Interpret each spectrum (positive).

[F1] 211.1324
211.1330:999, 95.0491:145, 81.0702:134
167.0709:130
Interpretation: The ion is C12H19O3+. (p = 0.98). It comes off at 42 s. Energy setting: 53.
Structure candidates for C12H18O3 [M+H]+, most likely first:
  4-hydroxy-6-heptylpyran-2-one, CCCCCCCc1cc(O)cc(=O)o1 0.12
  other 0.88

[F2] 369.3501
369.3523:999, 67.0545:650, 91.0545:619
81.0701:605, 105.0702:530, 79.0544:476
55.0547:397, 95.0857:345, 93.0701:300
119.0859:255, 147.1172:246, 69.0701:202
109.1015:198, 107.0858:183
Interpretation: The ion is C27H45+. (p = 0.98). It comes off at 53 s. Energy setting: 53.

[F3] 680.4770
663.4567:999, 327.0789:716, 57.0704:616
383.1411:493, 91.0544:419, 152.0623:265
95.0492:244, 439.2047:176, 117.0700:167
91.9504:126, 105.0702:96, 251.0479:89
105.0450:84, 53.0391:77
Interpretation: The ion is C42H67NO4P+. (p = 0.92). It comes off at 53 s. Energy setting: 53.

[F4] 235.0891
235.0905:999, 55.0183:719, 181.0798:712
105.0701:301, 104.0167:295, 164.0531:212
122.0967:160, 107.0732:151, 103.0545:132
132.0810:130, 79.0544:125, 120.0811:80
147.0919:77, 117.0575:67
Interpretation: Ion C12H15N2OS+, likely [M+H]+ of C12H14N2OS; structure open. (p = 0.94). It comes off at 56 s. Energy setting: 53.
Structure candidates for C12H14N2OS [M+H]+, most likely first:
  2-(2,6-dimethylphenyl)imino-1,3-thiazinan-4-one, Cc1cccc(C)c1N=C1NC(=O)CCS1 0.49
  2-(2,4-dimethylphenyl)imino-1,3-thiazinan-4-one, Cc1ccc(N=C2NC(=O)CCS2)c(C)c1 0.13
  other 0.38

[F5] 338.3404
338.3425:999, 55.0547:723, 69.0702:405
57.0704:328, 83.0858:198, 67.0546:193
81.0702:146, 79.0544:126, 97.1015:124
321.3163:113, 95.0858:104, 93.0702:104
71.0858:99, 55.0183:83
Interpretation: [M+H]+ of C22H43NO. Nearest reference: FA 22:1 amide; the fit is partial. The chain is known only by its carbons and double bonds. It comes off at 56 s. Energy setting: 53.

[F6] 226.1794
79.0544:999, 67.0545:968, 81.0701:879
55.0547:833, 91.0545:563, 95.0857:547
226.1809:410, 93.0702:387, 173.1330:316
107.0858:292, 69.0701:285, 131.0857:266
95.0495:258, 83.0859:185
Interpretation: The ion is C13H24NO2+. (p = 1.00). It comes off at 56 s. Energy setting: 53.

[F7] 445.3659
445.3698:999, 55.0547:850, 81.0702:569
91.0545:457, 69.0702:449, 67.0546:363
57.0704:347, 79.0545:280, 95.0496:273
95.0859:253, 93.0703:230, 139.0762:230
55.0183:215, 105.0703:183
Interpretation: The ion is C29H49O3+. (p = 0.98). It comes off at 56 s. Energy setting: 53.

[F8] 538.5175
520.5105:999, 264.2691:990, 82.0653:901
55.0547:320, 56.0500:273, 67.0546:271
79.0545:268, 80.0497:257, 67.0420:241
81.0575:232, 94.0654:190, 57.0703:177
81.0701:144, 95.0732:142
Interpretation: Lipid: Cer 18:1;O2/16:0 (C34H67NO3, [M+H]+). Double-bond positions are not determined. It comes off at 56 s. Energy setting: 53.

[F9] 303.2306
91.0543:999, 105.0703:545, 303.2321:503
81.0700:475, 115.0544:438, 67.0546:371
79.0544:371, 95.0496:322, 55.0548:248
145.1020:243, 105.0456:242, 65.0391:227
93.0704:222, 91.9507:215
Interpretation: The ion is C20H31O2+. (p = 1.00). It comes off at 59 s. Energy setting: 53.
Structure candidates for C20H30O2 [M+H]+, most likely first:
  Mibolerone, CC1CC2=CC(=O)CCC2C2CCC3(C)C(CCC3(C)O)C12 0.26
  other 0.74

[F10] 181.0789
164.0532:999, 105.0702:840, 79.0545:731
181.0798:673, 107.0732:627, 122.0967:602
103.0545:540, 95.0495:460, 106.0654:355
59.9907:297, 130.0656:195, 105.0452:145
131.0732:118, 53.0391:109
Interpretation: The ion is C9H13N2S+. Likely class: Benzene and substituted derivatives. May be an in-source fragment. (p = 0.95). It comes off at 59 s. Energy setting: 53.

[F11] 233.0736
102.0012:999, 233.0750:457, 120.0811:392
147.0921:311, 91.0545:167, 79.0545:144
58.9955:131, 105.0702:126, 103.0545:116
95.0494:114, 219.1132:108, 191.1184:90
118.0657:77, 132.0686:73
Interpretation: Ion formula probably C12H13N2OS+. Another ion of the same compound would help confirm this. (p = 0.89). It comes off at 59 s. Energy setting: 53.

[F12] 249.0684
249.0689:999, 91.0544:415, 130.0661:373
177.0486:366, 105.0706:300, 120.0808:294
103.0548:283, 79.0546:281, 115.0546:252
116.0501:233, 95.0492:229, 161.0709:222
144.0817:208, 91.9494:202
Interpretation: Ion formula probably C12H13N2O2S+. (p = 0.58). It comes off at 62 s. Energy setting: 53.

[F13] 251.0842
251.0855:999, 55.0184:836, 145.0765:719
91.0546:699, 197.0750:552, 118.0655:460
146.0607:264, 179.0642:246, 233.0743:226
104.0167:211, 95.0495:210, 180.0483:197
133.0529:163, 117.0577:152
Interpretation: Ion C12H15N2O2S+, likely [M+H]+ of C12H14N2O2S; structure open. (p = 0.94). It comes off at 62 s. Energy setting: 53.

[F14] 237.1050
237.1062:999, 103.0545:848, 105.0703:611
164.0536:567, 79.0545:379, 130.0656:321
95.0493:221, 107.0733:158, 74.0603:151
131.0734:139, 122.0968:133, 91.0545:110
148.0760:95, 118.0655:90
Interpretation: Ion C12H17N2OS+, likely [M+H]+ of C12H16N2OS; structure open. (p = 0.90). It comes off at 63 s. Energy setting: 53.

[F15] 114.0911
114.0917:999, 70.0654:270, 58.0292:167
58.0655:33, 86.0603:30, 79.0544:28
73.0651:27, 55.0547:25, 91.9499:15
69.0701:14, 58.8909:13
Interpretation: The ion is C6H12NO+. (p = 0.99). It comes off at 63 s. Energy setting: 53.

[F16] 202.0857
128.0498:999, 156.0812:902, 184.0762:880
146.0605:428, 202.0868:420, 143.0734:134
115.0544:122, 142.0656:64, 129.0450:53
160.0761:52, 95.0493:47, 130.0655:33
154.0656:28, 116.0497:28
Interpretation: Formula C12H11NO2 ([M+H]+), rings plus double bonds: 8. No structure assigned. It comes off at 66 s. Energy setting: 53.

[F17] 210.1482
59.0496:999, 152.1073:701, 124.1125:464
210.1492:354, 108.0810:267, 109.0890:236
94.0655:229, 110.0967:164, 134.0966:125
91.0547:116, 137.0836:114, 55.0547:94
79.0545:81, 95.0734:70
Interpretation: The ion is C12H20NO2+. (p = 0.99). It comes off at 66 s. Energy setting: 53.

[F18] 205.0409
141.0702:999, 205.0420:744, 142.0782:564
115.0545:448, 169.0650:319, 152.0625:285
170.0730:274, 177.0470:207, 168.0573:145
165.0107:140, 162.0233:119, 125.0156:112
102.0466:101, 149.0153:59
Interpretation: The ion is C12H10ClO+. May be an in-source fragment. (p = 0.99). It comes off at 66 s. Energy setting: 53.

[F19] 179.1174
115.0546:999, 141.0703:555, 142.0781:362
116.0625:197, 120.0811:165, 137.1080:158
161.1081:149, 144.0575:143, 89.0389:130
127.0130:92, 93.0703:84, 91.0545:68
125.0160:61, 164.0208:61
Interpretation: The ion is C10H15N2O+. Likely class: Benzene and substituted derivatives. (p = 0.96). It comes off at 66 s. Energy setting: 53.

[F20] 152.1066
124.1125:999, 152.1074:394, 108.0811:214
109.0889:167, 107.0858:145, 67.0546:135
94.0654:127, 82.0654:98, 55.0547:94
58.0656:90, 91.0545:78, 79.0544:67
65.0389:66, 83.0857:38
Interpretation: The ion is C9H14NO+. (p = 0.99). It comes off at 69 s. Energy setting: 53.

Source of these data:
Organism or sample type: Rattus norvegicus
Acquired on: Thermo Q Exactive Orbitrap
Preparation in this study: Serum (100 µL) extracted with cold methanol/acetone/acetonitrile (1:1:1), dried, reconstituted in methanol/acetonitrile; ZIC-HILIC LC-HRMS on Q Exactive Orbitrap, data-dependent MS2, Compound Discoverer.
Material: serum
Health: control (group housed)
Treatment: vehicle (saline)
Time: 3 weeks treatment
Sample: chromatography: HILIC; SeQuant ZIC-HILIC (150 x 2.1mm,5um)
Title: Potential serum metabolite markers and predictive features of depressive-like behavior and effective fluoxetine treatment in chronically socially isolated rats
